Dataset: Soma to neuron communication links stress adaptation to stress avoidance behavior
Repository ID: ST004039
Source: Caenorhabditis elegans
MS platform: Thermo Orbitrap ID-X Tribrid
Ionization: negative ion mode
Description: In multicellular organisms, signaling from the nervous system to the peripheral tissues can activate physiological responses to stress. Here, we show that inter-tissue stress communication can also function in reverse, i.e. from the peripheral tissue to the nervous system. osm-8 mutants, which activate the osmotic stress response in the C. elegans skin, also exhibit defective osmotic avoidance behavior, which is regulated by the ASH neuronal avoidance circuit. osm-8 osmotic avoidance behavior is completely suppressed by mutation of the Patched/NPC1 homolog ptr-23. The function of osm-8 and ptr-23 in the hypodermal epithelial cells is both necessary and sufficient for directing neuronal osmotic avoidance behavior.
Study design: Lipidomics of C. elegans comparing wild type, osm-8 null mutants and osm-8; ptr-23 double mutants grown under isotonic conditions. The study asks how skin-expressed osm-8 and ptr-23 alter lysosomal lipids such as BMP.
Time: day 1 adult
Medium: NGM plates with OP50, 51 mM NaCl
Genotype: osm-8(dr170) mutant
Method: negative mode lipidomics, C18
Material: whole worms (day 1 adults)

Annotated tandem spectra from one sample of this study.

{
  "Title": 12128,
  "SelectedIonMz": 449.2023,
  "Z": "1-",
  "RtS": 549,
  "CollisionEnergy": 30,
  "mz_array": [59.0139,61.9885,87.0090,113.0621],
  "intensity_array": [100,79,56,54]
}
The ion is C20H33O11-. Another ion of the same compound would help confirm this. Estimated probability 0.93.

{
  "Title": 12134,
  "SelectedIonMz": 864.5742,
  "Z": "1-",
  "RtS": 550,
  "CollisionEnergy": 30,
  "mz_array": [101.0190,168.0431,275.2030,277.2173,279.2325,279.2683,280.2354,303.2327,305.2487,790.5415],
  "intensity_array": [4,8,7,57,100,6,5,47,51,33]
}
Main product ions: 305.2487 C20H33O2-, 303.2327 C20H31O2-, 279.2325 C18H31O2-, 277.2173 C18H29O2-. Lipid: PC 38:6 (C46H80NO8P, [M+CH3COO]-).

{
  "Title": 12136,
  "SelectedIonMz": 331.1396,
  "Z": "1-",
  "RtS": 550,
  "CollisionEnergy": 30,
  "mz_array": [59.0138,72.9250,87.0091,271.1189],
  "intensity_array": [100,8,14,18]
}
Assigned ions: 271.1189 C13H19O6-, 59.0138 C2H3O2-. The ion is C15H23O8-. Estimated probability 0.99.

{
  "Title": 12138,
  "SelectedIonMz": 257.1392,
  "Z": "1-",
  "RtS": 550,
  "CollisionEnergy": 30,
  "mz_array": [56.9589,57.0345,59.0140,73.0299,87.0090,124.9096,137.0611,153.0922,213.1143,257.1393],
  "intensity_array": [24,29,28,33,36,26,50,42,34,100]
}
Fragments: 153.0922 C9H13O2-, 137.0611 C8H9O2-, 87.0090 C3H3O3-. The ion is C13H21O5-. Estimated probability 1.00.

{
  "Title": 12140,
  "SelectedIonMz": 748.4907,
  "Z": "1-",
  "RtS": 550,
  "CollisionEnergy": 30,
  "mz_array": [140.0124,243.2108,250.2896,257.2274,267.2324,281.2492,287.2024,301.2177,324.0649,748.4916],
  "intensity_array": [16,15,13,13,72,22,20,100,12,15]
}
Fragments: 301.2177 C20H29O2-, 281.2492 C18H33O2-, 267.2324 C17H31O2-. [M-H]- of PE 17:1_20:5, C42H72NO8P (rule-based lipid annotation).

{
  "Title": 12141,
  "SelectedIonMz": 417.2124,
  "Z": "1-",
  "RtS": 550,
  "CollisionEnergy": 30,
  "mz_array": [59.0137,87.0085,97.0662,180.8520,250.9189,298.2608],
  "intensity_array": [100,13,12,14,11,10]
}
The ion is C20H33O9-. Estimated probability 0.97.

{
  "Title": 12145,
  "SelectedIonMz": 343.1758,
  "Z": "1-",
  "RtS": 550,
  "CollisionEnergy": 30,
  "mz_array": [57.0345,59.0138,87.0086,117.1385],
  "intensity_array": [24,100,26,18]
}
Peaks explained: 87.0086 C3H3O3-, 59.0138 C2H3O2-, 57.0345 C3H5O-. The ion is C17H27O7-. Estimated probability 0.97.

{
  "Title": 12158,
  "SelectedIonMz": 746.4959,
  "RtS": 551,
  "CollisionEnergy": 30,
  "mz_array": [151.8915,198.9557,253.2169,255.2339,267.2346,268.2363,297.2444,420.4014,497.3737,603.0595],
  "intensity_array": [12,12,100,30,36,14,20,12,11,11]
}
Unknown.

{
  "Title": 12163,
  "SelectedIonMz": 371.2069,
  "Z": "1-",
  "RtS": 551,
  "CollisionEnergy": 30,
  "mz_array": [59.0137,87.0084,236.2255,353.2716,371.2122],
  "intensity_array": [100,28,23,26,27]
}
Assigned ions: 87.0084 C3H3O3-, 59.0137 C2H3O2-. The ion is C19H31O7-. Estimated probability 0.94.

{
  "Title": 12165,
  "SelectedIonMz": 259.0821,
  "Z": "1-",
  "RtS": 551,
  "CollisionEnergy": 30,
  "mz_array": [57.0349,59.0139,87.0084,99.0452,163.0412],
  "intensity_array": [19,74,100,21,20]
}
Fragments: 99.0452 C5H7O2-, 87.0084 C3H3O3-, 59.0139 C2H3O2-, 57.0349 C3H5O-. The ion is C11H15O7-. Estimated probability 0.99.

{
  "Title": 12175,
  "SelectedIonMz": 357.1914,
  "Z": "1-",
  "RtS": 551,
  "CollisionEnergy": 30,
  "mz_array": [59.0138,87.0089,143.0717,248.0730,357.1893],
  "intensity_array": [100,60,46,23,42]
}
Fragments: 143.0717 C7H11O3-, 87.0089 C3H3O3-, 59.0138 C2H3O2-. The ion is C18H29O7-. Estimated probability 0.99.

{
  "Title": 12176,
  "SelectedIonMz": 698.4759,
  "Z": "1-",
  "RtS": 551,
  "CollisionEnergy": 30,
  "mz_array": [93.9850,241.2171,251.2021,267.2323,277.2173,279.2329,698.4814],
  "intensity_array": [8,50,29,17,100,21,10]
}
Main product ions: 279.2329 C18H31O2-, 277.2173 C18H29O2-, 267.2323 C17H31O2-, 251.2021 C16H27O2-, 241.2171 C15H29O2-. C38H69NO8P-; most likely C38H70NO8P as [M-H]-. No structure assigned. Likely class: Glycerophospholipids. Estimated probability 0.99.

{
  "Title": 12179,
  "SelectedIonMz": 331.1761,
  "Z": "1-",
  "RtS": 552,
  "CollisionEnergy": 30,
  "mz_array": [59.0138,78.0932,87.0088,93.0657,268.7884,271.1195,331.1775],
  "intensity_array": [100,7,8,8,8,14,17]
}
The ion is C16H27O7-. Estimated probability 0.98.

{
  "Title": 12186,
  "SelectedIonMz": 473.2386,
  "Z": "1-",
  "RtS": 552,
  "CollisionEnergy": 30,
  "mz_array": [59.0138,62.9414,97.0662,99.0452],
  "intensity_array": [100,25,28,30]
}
Peaks explained: 99.0452 C5H7O2-, 97.0662 C6H9O-, 59.0138 C2H3O2-. The ion is C23H37O10-. Estimated probability 0.94.

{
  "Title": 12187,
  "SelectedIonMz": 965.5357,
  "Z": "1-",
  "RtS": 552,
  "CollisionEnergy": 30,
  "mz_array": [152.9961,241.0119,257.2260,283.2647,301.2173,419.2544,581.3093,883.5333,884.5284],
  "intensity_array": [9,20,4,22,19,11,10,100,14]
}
Unassigned.

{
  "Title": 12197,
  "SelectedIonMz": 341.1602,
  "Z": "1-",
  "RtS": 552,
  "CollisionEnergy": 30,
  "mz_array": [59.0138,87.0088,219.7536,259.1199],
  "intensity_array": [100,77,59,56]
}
Peaks explained: 87.0088 C3H3O3-, 59.0138 C2H3O2-. The ion is C17H25O7-. Estimated probability 0.92.

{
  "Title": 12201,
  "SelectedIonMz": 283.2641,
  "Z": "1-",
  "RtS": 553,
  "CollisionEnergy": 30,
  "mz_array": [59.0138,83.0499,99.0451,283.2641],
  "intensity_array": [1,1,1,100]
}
Peaks explained: 99.0451 C5H7O2-, 83.0499 C5H7O-, 59.0138 C2H3O2-. The ion is C18H35O2-. May be an in-source fragment. Estimated probability 0.99.

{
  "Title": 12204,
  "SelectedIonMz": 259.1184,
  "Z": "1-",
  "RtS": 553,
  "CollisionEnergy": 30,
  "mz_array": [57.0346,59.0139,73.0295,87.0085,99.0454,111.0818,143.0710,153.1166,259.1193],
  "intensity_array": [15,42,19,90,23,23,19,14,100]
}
Fragment formulas: 143.0710 C7H11O3-, 111.0818 C7H11O-, 99.0454 C5H7O2-, 87.0085 C3H3O3-, 73.0295 C3H5O2-, 59.0139 C2H3O2-. The ion is C12H19O6-. Estimated probability 1.00.

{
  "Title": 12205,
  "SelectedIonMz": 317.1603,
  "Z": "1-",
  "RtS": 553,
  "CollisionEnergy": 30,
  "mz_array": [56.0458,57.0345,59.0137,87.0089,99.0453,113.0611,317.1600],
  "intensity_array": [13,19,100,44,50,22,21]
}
Peaks explained: 99.0453 C5H7O2-, 87.0089 C3H3O3-, 59.0137 C2H3O2-. The ion is C15H25O7-. Estimated probability 0.92.

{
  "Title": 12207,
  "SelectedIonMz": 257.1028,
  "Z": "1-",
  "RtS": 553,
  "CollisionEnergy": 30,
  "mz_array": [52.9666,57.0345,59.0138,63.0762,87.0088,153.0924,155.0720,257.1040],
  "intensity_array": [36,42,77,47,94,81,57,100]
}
Main product ions: 155.0720 C8H11O3-, 153.0924 C9H13O2-, 87.0088 C3H3O3-, 59.0138 C2H3O2-, 57.0345 C3H5O-. The ion is C12H17O6-. Estimated probability 0.99.

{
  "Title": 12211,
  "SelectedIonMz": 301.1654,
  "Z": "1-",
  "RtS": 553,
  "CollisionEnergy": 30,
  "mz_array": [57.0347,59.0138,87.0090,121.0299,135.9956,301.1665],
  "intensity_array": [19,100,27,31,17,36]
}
Assigned ions: 121.0299 C7H5O2-, 87.0090 C3H3O3-, 59.0138 C2H3O2-. The ion is C15H25O6-. Estimated probability 0.98.

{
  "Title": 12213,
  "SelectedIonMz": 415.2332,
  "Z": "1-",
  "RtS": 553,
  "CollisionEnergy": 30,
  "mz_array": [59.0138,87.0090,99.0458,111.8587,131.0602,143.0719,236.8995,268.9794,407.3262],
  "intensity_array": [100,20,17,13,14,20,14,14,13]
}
Fragment formulas: 143.0719 C7H11O3-, 99.0458 C5H7O2-, 87.0090 C3H3O3-, 59.0138 C2H3O2-. The ion is C21H35O8-. Estimated probability 0.98.

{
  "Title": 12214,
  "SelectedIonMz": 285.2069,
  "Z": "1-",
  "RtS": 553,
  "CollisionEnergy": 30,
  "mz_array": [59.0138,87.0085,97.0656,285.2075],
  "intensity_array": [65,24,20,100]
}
Fragments: 97.0656 C6H9O-, 87.0085 C3H3O3-, 59.0138 C2H3O2-. The ion is C16H29O4-. Estimated probability 1.00.

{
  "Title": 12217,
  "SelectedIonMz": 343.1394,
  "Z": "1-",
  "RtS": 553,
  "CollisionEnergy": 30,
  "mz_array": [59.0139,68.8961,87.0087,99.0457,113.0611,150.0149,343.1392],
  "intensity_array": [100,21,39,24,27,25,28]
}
Peaks explained: 113.0611 C6H9O2-, 99.0457 C5H7O2-, 87.0087 C3H3O3-, 59.0139 C2H3O2-. The ion is C16H23O8-. Estimated probability 0.97.

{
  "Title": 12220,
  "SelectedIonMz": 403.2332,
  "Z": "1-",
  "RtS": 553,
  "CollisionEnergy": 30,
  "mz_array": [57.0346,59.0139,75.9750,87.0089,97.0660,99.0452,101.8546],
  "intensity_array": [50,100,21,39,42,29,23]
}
Assigned ions: 97.0660 C6H9O-, 59.0139 C2H3O2-, 57.0346 C3H5O-. The ion is C20H35O8-. Estimated probability 0.95.

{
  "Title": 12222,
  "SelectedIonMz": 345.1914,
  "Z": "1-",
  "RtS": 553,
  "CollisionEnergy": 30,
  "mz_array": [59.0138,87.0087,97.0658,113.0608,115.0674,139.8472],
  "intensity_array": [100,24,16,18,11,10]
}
The ion is C17H29O7-. Estimated probability 0.98.

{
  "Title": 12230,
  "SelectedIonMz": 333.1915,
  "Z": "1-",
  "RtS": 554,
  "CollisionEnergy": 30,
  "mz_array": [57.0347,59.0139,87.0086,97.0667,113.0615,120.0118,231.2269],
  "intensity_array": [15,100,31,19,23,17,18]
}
The ion is C16H29O7-. Another ion of the same compound would help confirm this. Estimated probability 0.96.

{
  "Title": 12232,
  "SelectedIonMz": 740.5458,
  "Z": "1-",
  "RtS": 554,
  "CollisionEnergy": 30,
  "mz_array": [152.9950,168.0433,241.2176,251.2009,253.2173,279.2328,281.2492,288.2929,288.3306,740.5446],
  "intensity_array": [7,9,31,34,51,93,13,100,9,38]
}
Unknown.

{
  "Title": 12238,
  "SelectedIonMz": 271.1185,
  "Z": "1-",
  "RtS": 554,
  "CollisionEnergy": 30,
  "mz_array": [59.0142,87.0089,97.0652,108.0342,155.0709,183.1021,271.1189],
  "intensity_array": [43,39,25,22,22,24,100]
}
Peaks explained: 87.0089 C3H3O3-, 59.0142 C2H3O2-. The ion is C13H19O6-. Estimated probability 0.98.

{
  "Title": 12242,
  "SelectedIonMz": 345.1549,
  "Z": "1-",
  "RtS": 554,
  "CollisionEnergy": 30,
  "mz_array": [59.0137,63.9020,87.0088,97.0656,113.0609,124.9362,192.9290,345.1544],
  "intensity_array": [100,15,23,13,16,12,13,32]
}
Main product ions: 113.0609 C6H9O2-, 97.0656 C6H9O-, 87.0088 C3H3O3-, 59.0137 C2H3O2-. The ion is C16H25O8-. Estimated probability 0.97.

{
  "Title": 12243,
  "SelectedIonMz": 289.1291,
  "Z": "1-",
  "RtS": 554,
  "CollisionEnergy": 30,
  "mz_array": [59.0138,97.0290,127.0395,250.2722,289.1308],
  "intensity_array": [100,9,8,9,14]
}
Peaks explained: 127.0395 C6H7O3-, 97.0290 C5H5O2-, 59.0138 C2H3O2-. The ion is C13H21O7-. Estimated probability 0.98.

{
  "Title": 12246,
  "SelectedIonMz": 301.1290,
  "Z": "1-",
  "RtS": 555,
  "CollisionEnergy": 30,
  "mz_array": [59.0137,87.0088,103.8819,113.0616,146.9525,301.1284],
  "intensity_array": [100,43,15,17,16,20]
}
Fragment formulas: 113.0616 C6H9O2-, 87.0088 C3H3O3-, 59.0137 C2H3O2-. The ion is C14H21O7-. Estimated probability 0.91.

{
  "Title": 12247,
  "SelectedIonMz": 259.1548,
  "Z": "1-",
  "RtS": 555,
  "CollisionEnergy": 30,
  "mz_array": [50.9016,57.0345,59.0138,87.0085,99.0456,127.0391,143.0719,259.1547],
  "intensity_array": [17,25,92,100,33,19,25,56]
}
Peaks explained: 87.0085 C3H3O3-, 59.0138 C2H3O2-. The ion is C13H23O5-. Estimated probability 1.00.

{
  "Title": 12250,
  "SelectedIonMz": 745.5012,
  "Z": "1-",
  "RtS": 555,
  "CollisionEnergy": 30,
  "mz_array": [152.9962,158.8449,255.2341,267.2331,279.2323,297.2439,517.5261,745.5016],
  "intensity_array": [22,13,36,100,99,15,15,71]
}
Peaks explained: 297.2439 C18H33O3-, 279.2323 C18H31O2-, 267.2331 C17H31O2-, 152.9962 C3H6O5P-. [M-H]- of PG 34:2, C40H75O10P (rule-based lipid annotation).

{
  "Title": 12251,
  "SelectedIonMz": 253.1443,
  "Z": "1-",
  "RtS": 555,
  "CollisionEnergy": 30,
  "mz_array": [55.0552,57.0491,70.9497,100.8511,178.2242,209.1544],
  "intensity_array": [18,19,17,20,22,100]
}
Peaks explained: 209.1544 C13H21O2-, 55.0552 C4H7-. C14H21O4-; most likely C14H22O4 as [M-H]-. No structure assigned. Estimated probability 0.92.
Chance of each structure for C14H22O4 [M-H]-: C=C1C(=O)OC(CCCCCCCC)C1C(=O)O 28%; 4-methyl-2-octyl-5-oxo-2H-furan-3-carboxylic acid, CCCCCCCCC1OC(=O)C(C)=C1C(=O)O 4%; not listed 68%

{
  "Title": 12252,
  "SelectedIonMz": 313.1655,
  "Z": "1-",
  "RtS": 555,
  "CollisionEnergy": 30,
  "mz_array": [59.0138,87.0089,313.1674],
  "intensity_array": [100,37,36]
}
The ion is C16H25O6-. Estimated probability 0.97.

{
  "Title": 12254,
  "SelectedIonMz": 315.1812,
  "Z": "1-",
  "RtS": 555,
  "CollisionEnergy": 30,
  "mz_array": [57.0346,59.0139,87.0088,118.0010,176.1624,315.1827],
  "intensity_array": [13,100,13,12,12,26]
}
The ion is C16H27O6-. Estimated probability 0.99.

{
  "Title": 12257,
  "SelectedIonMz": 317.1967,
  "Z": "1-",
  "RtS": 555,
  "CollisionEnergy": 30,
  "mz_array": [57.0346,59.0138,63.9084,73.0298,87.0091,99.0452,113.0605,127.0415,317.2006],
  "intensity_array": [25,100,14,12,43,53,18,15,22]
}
Fragment formulas: 99.0452 C5H7O2-, 87.0091 C3H3O3-, 59.0138 C2H3O2-. The ion is C16H29O6-. Estimated probability 0.98.
